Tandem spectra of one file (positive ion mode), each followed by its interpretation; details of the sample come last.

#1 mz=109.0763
67.0294:9[C3H3N2+ loss of C3H6] 68.9825:2 69.0578:2 81.0700:5 82.0654:50[C5H8N+ loss of HCN] 86.9931:2 91.0542:3 93.0576:6[C6H7N+•] 109.0763:100[C6H9N2+ precursor]
Annotation: C6H9N2+; most likely C6H8N2 as [M+H]+. No structure assigned. Estimated probability 0.99. tR 36 s.
Chance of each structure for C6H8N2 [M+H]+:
  Adiponitrile, N#CCCCCC#N (0.12)
  other (0.88)

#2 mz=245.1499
68.0499:5[C4H6N+] 70.0656:9[C4H8N+] 72.0812:4[C4H10N+] 84.0810:5[C5H10N+] 86.0603:100[C4H8NO+] 86.0966:17[C5H12N+] 100.0758:5[C5H10NO+] 132.1024:6[C6H14NO2+] 181.0979:5[C9H13N2O2+ loss of C2H8O2] 199.1442:5[C10H19N2O2+ loss of CH2O2] 228.1142:5 245.1509:17[C11H21N2O4+ precursor]
Annotation: C11H21N2O4+; most likely C11H20N2O4 as [M+H]+. No structure assigned. Estimated probability 0.96. tR 42 s.

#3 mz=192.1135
136.0760:9[C8H10NO+ loss of C2H4N2] 165.1025:100[C9H13N2O+ loss of HCN] 166.1059:5 174.0917:5 192.1150:16[C10H14N3O+ precursor]
Annotation: Composition C10H14N3O+; not identified further. Estimated probability 0.98. tR 47 s.

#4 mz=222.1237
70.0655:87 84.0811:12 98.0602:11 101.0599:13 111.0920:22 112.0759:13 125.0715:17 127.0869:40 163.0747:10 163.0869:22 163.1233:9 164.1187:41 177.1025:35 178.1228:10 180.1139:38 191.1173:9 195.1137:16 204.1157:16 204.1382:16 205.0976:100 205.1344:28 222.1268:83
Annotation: No confident match or formula. tR 91 s.

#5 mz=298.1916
70.0655:29[C4H8N+] 72.0811:6[C4H10N+] 86.0967:6[C5H12N+] 87.0442:6 123.0919:100[C7H11N2+] 124.0957:4 139.0866:6[C7H11N2O+] 202.1232:34[C13H16NO+ loss of C5H8N2] 271.1809:22[C17H23N2O+ loss of HCN] 298.1918:6[C18H24N3O+ precursor]
Annotation: Ion formula probably C18H24N3O+. Estimated probability 0.85. tR 141 s.

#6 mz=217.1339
70.0656:15[C4H8N+] 72.0812:57[C4H10N+] 84.0811:7[C5H10N+] 97.0650:5[C6H9O+] 115.0754:5 120.0810:100[C8H10N+ loss of C5H7NO] 121.0844:5 123.0806:7[C8H11O+ loss of C5H6N2] 131.0497:13[C9H7O+ loss of C4H10N2] 150.0917:5[C9H12NO+ loss of C4H5N] 155.1071:5 165.0912:7 173.0717:5[C10H9N2O+ loss of C3H8] 174.1278:6[C12H16N+ loss of HNCO] 175.0870:5[C10H11N2O+ loss of C3H6] 177.1022:8[C10H13N2O+ loss of C3H4] 183.1020:5 191.1179:7[C11H15N2O+ loss of C2H2] 201.1013:12 201.1396:22 202.0857:5 202.1228:25
Annotation: Ion formula probably C13H17N2O+. Estimated probability 0.75. tR 145 s.

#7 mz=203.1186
97.0651:4[C6H9O+] 99.0549:3[C4H7N2O+] 105.0702:25[C8H9+ loss of C4H6N2O] 109.0651:21[C7H9O+ loss of C5H6N2] 109.0758:5[C6H9N2+ loss of C6H6O] 120.0813:3[C8H10N+ loss of C4H5NO] 123.0804:6[C8H11O+ loss of C4H4N2] 127.0758:6 131.0496:13[C9H7O+ loss of C3H8N2] 136.0766:4[C8H10NO+ loss of C4H5N] 141.0914:6 144.0812:5[C10H10N+ loss of C2H5NO] 158.0964:24[C11H12N+ loss of CH3NO] 160.1122:4[C11H14N+ loss of HNCO] 167.1067:5 169.0867:18 175.1232:7[C11H15N2+ loss of CO] 176.1077:7[C11H14NO+ loss of HCN] 186.0918:11[C12H12NO+ loss of NH3] 186.1285:8 187.0747:4 203.1183:100[C12H15N2O+ precursor]
Annotation: Composition C12H15N2O+; not identified further. Estimated probability 0.92. tR 191 s.

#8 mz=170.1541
55.0548:6[C4H7+] 71.0858:5[C5H11+ loss of C5H9NO] 72.0812:100[C4H10N+ loss of C6H10O] 81.0701:34[C6H9+ loss of C4H11NO] 86.0968:5[C5H12N+ loss of C5H8O] 88.9528:6 99.0804:5[C6H11O+ loss of C4H9N] 100.1124:11[C6H14N+ loss of C4H6O] 111.0807:12[C7H11O+ loss of C3H9N] 125.0963:7[C8H13O+ loss of C2H7N] 170.1540:25[C10H20NO+ precursor]
Annotation: Composition C10H20NO+; not identified further. Estimated probability 1.00. tR 258 s.

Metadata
Species: Homo sapiens
MS platform: Q Exactive
Study design: Human teeth were cut into three sections, two of which were bleached with hydrogen peroxide or peroxymonosulfate until a similar whiteness change, while the third stayed as non-bleached control. Metabolite profiles of the extracts were compared by LC-MS/MS to see how the two bleaching agents change tooth molecular composition.
Method: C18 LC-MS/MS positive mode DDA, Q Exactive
Material: tooth crown (enamel and dentin)
Treatment: hydrogen peroxide bleaching
Data set: phase 3 300 human teeth samples
Accession: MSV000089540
